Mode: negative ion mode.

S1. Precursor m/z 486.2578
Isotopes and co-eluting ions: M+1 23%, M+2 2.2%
* 486.258   1.000 (C21H36N5O8- (precursor))
* 468.246   0.051 (C21H34N5O7- loss of H2O)
* 454.173   0.044
* 241.120   0.571 (C11H17N2O4-)
* 197.130   0.295 (C10H17N2O2-)
* 180.103   0.058 (C10H14NO2-)
* 131.047   0.077 (C4H7N2O3-)
* 130.087   0.199 (C6H12NO2-)
* 128.035   0.967 (C5H6NO3-)
* 114.056   0.086 (C5H8NO2-)
* 113.036   0.048 (C4H5N2O2-)
* 96.009   0.040 (C4H2NO2-)
* 54.031   0.047
Best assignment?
Ion C21H36N5O8-, likely [M-H]- of C21H37N5O8; structure open. Confidence 0.96. Retention time: 6.9 min. CE 30.

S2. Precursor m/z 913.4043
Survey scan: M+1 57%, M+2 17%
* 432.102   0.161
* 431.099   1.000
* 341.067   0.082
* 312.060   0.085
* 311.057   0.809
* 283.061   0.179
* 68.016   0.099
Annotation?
Not annotated. Retention time: 7.0 min. CE 30.

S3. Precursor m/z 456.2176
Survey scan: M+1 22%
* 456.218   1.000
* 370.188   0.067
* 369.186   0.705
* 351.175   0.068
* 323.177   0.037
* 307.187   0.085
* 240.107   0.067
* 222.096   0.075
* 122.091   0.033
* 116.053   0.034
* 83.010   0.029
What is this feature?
Unknown. Retention time: 7.0 min. CE 30.

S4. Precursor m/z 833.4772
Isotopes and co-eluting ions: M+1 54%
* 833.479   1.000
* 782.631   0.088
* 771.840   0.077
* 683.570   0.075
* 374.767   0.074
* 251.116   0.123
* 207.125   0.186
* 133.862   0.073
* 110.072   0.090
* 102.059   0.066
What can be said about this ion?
No confident match or formula. Retention time: 7.0 min. CE 30.

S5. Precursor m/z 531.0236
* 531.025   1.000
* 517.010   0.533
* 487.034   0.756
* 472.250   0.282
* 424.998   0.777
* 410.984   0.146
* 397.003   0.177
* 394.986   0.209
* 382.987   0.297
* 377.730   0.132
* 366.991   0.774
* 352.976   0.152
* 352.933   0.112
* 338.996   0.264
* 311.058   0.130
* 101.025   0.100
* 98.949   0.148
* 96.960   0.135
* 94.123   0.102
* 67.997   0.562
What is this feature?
No confident match or formula. Retention time: 7.0 min. CE 30.

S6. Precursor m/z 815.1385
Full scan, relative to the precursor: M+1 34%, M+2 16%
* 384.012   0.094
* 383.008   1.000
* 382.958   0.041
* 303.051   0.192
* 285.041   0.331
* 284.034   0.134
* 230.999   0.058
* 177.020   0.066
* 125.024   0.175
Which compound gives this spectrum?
Unknown. Retention time: 7.0 min. CE 30.

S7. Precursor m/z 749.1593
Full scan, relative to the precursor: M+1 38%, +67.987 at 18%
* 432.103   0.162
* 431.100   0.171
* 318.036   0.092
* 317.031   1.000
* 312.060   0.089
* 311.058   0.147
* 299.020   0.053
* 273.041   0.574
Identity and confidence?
Unassigned. Retention time: 7.0 min. CE 30.

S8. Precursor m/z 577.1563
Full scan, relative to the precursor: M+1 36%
* 577.157   0.684 (C27H29O14- (precursor))
* 341.067   0.281 (C18H13O7-)
* 323.057   0.061 (C18H11O6-)
* 312.058   0.068
* 311.057   1.000 (C17H11O6-)
* 283.062   0.344 (C16H11O5-)
What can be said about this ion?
Ion C27H29O14-, likely [M-H]- of C27H30O14; structure open. Class: Flavonoids. Confidence 0.98. Retention time: 7.0 min. CE 30.

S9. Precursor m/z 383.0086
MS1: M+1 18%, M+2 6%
* 383.008   1.000 (C15H11O10S- (precursor))
* 303.052   0.309 (C15H11O7- loss of SO3)
* 286.044   0.030
* 285.041   0.593 (C15H9O6- loss of H2O4S)
* 275.057   0.057 (C14H11O6-)
* 259.061   0.040 (C14H11O5-)
* 241.051   0.047 (C14H9O4-)
* 230.997   0.083 (C8H7O6S-)
* 217.051   0.064 (C12H9O4-)
* 199.040   0.039 (C12H7O3-)
* 181.015   0.028 (C8H5O5-)
* 178.999   0.083
* 177.020   0.153 (C9H5O4-)
* 175.040   0.082 (C10H7O3-)
* 153.019   0.071 (C7H5O4-)
* 151.040   0.048 (C8H7O3-)
* 151.004   0.061
* 125.024   0.536 (C6H5O3-)
Annotation?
Ion formula C15H11O10S-; adduct and structure open. Confidence 1.00. Co-elutes with S6, which gives this ion as a fragment: possibly formed in the source. Retention time: 7.0 min. CE 30.

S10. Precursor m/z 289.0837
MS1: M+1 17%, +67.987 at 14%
* 245.094   1.000 (C13H13N2O3- loss of CO2)
* 215.929   0.094
* 203.083   0.726 (C11H11N2O2- loss of C3H2O3)
* 117.028   0.077
* 116.051   0.131 (C8H6N-)
* 116.035   0.169 (C4H6NO3-)
* 96.911   0.089
* 74.025   0.443 (C2H4NO2-)
* 73.097   0.088
* 70.030   0.096 (C3H4NO-)
* 56.079   0.078
What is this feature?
Ion C14H13N2O5-, likely [M-H]- of C14H14N2O5; structure open. Confidence 0.97. Retention time: 7.1 min. CE 30.
Structure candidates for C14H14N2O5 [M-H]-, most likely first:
Malonyltryptophan, O=C(O)CC(=O)NC(Cc1c[nH]c2ccccc12)C(=O)O, p=16%
none of these, p=84%

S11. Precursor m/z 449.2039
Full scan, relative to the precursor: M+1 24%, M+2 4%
* 449.204   1.000 (C20H33O11- (precursor))
* 431.194   0.118
* 281.828   0.055
* 269.139   0.663 (C14H21O5-)
* 225.150   0.091 (C13H21O3-)
* 209.119   0.243 (C12H17O3-)
* 207.140   0.080 (C13H19O2-)
* 186.125   0.082
* 109.017   0.090
* 101.024   0.048 (C4H5O3-)
* 99.045   0.059 (C5H7O2-)
* 89.025   0.045 (C3H5O3-)
* 84.113   0.051
* 71.014   0.095 (C3H3O2-)
* 68.033   0.186
* 68.027   0.095
* 59.014   0.304 (C2H3O2-)
Identity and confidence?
Ion C20H33O11-, likely [M-H]- of C20H34O11; structure open. Confidence 0.94. Retention time: 7.1 min. CE 30.
Structure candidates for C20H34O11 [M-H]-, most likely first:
CC(CC=CCC(C)C(CC(=O)O)OC1OC(CO)C(O)C(O)C1O)C(O)CC(=O)O, p=23%
none of these, p=77%

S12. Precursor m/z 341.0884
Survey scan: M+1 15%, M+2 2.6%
* 226.082   0.049
* 225.077   1.000 (C11H13O5-)
* 166.064   0.084
* 165.056   0.047 (C9H9O3-)
* 151.040   0.090 (C8H7O3-)
* 115.004   0.093 (C4H3O4-)
* 71.014   0.219 (C3H3O2-)
Best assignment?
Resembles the [M-H]- spectrum of Sinapoyl malate (COc1cc(C=CC(=O)OC(CC(=O)O)C(=O)O)cc(OC)c1O, m/z 339.0722); the precursor differs by +H2. 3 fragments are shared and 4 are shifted. Ion C15H17O9-, neutral C15H18O9. Most simply two more hydrogens (a reduced form), position undetermined. The formula is firmer than the structure. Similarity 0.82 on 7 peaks. Retention time: 7.2 min. CE 30.

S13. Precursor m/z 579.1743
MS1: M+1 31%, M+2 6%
* 461.787   0.044
* 289.083   0.042 (C14H13N2O5-)
* 246.098   0.045
* 245.093   1.000 (C13H13N2O3-)
* 203.083   0.385 (C11H11N2O2-)
* 116.036   0.121 (C4H6NO3-)
* 98.025   0.064 (C4H4NO2-)
* 74.025   0.177 (C2H4NO2-)
What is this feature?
Ion formula C28H27N4O10-; adduct and structure open. Confidence 0.95. Retention time: 7.2 min. CE 30.
Structure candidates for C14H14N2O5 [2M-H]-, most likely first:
Malonyltryptophan, O=C(O)CC(=O)NC(Cc1c[nH]c2ccccc12)C(=O)O, p=30%
none of these, p=70%

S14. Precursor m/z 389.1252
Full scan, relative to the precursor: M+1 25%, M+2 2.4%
* 389.125   0.085 (C20H21O8- (precursor))
* 374.994   0.043
* 341.104   0.508 (C19H17O6- loss of CH4O2)
* 282.089   0.119 (C17H14O4-•)
* 250.064   0.045
* 195.066   0.537 (C10H11O4-)
* 194.054   0.045
* 193.051   1.000 (C10H9O4-)
* 180.044   0.077
* 178.028   0.228 (C9H6O4-•)
* 165.056   0.865 (C9H9O3-)
* 164.048   0.050
* 150.032   0.435 (C8H6O3-•)
* 149.061   0.129 (C9H9O2-)
* 149.024   0.125 (C8H5O3-)
* 137.024   0.044
* 134.037   0.381 (C8H6O2-•)
* 121.030   0.088 (C7H5O2-)
* 116.929   0.103
* 115.921   0.055
Best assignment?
Level 3: related to the [M-H]- ion of 3-methoxy-4-[2-methoxy-4-(1,2,3-trihydroxypropyl)phenoxy]benzoic acid, COc1cc(C(=O)O)ccc1Oc1ccc(C(O)C(O)CO)cc1OC, with +C2H2 (+26.0157 Da). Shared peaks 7, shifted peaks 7. So [M-H]- of C20H22O8. Most simply C2H2 more (two carbons and a double bond), position undetermined. The link is tentative. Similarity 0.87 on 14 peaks. Retention time: 7.2 min. CE 30.

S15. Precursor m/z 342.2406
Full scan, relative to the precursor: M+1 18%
* 342.240   1.000 (C17H32N3O4- (precursor))
* 298.250   0.185 (C16H32N3O2- loss of CO2)
* 226.080   0.033
* 211.145   0.086 (C11H19N2O2-)
* 185.166   0.192 (C10H21N2O-)
* 183.150   0.033 (C10H19N2O-)
* 130.087   0.688 (C6H12NO2-)
* 129.104   0.044 (C6H13N2O-)
What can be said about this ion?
Ion C17H32N3O4-, likely [M-H]- of C17H33N3O4; structure open. Class: Polypeptides. Confidence 0.97. Retention time: 7.2 min. CE 30.

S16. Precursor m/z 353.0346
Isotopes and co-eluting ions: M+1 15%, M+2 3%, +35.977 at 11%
* 353.034   1.000 (C15H13O8S- (precursor))
* 246.097   0.035
* 215.002   0.288 (C8H7O5S-)
* 137.025   0.778 (C7H5O3-)
* 135.045   0.362 (C8H7O2-)
* 125.024   0.048 (C6H5O3-)
* 79.957   0.049
Which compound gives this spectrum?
Ion formula C15H13O8S-; adduct and structure open. Confidence 0.99. Retention time: 7.2 min. CE 30.

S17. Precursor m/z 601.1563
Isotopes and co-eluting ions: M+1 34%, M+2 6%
* 514.179   0.079
* 513.177   0.542
* 311.065   0.515 (C14H12N2NaO5-)
* 268.079   0.076
* 267.075   1.000 (C13H12N2NaO3-)
* 249.065   0.067 (C13H10N2NaO2-)
* 245.093   0.653 (C13H13N2O3-)
* 225.066   0.042 (C13H9N2O2-)
* 223.086   0.064 (C12H12N2NaO-)
* 203.083   0.321
* 161.049   0.110 (C9H7NO2-•)
* 142.067   0.048 (C10H8N-)
* 129.059   0.093
* 116.035   0.097 (C4H6NO3-)
* 98.025   0.048 (C4H4NO2-)
* 74.025   0.180 (C2H4NO2-)
* 70.030   0.043 (C3H4NO-)
Which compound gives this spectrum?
Ion formula C28H26N4NaO10-; adduct and structure open. This ion alone may not settle the call. Confidence 0.92. Retention time: 7.3 min. CE 30.

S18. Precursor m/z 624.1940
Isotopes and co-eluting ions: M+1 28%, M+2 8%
* 624.195   0.195 (C28H34NO15- (precursor))
* 449.164   0.083
* 448.162   0.986 (C22H26NO9-)
* 273.134   0.076
* 272.130   1.000 (C16H18NO3-)
* 175.025   0.125 (C6H7O6-)
* 113.024   0.466 (C5H5O3-)
* 103.004   0.054 (C3H3O4-)
* 99.009   0.077 (C4H3O3-)
* 97.030   0.046 (C5H5O2-)
* 95.014   0.072 (C5H3O2-)
* 85.030   0.226 (C4H5O2-)
* 75.009   0.073 (C2H3O3-)
* 71.014   0.078 (C3H3O2-)
* 59.014   0.067 (C2H3O2-)
What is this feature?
Ion C28H34NO15-, likely [M-H]- of C28H35NO15; structure open. Confidence 0.98. Retention time: 7.3 min. CE 30.

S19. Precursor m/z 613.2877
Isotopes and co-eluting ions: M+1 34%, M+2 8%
* 613.287   1.000 (C30H45O13- (precursor))
* 481.248   0.023
* 301.182   0.022
* 208.876   0.010
* 191.056   0.049 (C7H11O6-)
* 161.046   0.024 (C6H9O5-)
* 149.046   0.037 (C5H9O5-)
* 131.035   0.017 (C5H7O4-)
* 113.025   0.082 (C5H5O3-)
* 101.025   0.031 (C4H5O3-)
* 99.009   0.242 (C4H3O3-)
* 89.025   0.078 (C3H5O3-)
* 73.030   0.031 (C3H5O2-)
* 71.014   0.046 (C3H3O2-)
* 59.014   0.035 (C2H3O2-)
What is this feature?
Ion C30H45O13-, likely [M-H]- of C30H46O13; structure open. Confidence 0.99. Retention time: 7.3 min. CE 30.

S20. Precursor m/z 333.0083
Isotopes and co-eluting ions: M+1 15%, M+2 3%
* 333.008   0.520 (C15H9O7S- (precursor))
* 254.054   0.040
* 253.051   1.000 (C15H9O4- loss of SO3)
* 125.025   0.057
Identity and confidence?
Ion C15H9O7S-, likely [M-H]- of C15H10O7S; structure open. Confidence 0.99. Retention time: 7.4 min. CE 30.
Structure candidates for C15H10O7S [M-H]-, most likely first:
Daidzein 4'-sulfate, O=c1c(-c2ccc(OS(=O)(=O)O)cc2)coc2cc(O)ccc12, p=10%
[3-(4-hydroxyphenyl)-4-oxochromen-7-yl] hydrogen sulfate, O=c1c(-c2ccc(O)cc2)coc2cc(OS(=O)(=O)O)ccc12, p=3%
none of these, p=87%

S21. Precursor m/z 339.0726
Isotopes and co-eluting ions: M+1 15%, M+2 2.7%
* 223.061   1.000 (C11H11O5-)
* 179.072   0.052 (C10H11O3-)
* 164.048   0.437 (C9H8O3-•)
* 149.025   0.203 (C8H5O3-)
* 133.014   0.359 (C4H5O5-)
* 115.004   0.134 (C4H3O4-)
* 71.014   0.128 (C3H3O2-)
Which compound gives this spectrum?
Putatively Sinapoyl malate (C15H16O9, [M-H]-): COc1cc(C=CC(=O)OC(CC(=O)O)C(=O)O)cc(OC)c1O. Retention time: 7.5 min. CE 30.

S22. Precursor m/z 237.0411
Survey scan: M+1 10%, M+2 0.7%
* 121.030   1.000 (C7H5O2-)
* 115.004   0.108 (C4H3O4-)
* 71.014   0.151 (C3H3O2-)
Identity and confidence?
Ion C11H9O6-, likely [M-H]- of C11H10O6; structure open. Confidence 1.00. Retention time: 7.5 min. CE 30.
Structure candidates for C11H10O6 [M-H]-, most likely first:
2-(benzoyloxy)butanedioic acid, O=C(O)CC(OC(=O)c1ccccc1)C(=O)O, p=61%
none of these, p=39%

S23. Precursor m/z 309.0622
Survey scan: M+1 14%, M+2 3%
* 193.051   1.000 (C10H9O4-)
* 149.061   0.087 (C9H9O2-)
* 134.037   0.610 (C8H6O2-•)
* 133.014   0.907 (C4H5O5-)
* 115.004   0.209 (C4H3O4-)
* 71.014   0.096 (C3H3O2-)
Annotation?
feruloyl malate, C14H14O8, [M-H]-, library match (level 2). SMILES C(=O)(O)CC(OC(=O)C=Cc1ccc(O)c(OC)c1)C(=O)O. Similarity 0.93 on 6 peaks. Retention time: 7.5 min. CE 30.

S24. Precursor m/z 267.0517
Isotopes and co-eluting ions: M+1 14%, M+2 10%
* 210.050   0.050
* 209.046   1.000 (C10H9O5- loss of C2H2O2)
* 121.030   0.720 (C7H5O2-)
Best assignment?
Ion C12H11O7-, likely [M-H]- of C12H12O7; structure open. Confidence 0.99. Retention time: 7.6 min. CE 30.
Structure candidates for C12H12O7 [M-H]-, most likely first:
O=C(O)COC(=O)c1ccc(C(=O)OCCO)cc1 (in silico), p=14%
none of these, p=86%

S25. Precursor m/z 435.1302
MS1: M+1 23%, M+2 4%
* 435.132   0.079 (C21H23O10- (precursor))
* 345.098   0.256 (C18H17O7- loss of C3H6O3)
* 316.092   0.061
* 315.088   1.000 (C17H15O6-)
* 273.076   0.091 (C15H13O5-)
* 209.046   0.120 (C10H9O5-)
* 167.035   0.311 (C8H7O4-)
* 165.056   0.055 (C9H9O3-)
* 125.024   0.072 (C6H5O3-)
* 123.045   0.043
Best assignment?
[M-H]- of Nothofagin (C21H24O10); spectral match. O=C(CCc1ccc(O)cc1)c1c(O)cc(O)c(C2OC(CO)C(O)C(O)C2O)c1O. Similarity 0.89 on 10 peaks. Retention time: 7.6 min. CE 30.

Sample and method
Mass spectrometer: Thermo Scientific Q Exactive Plus
Accession: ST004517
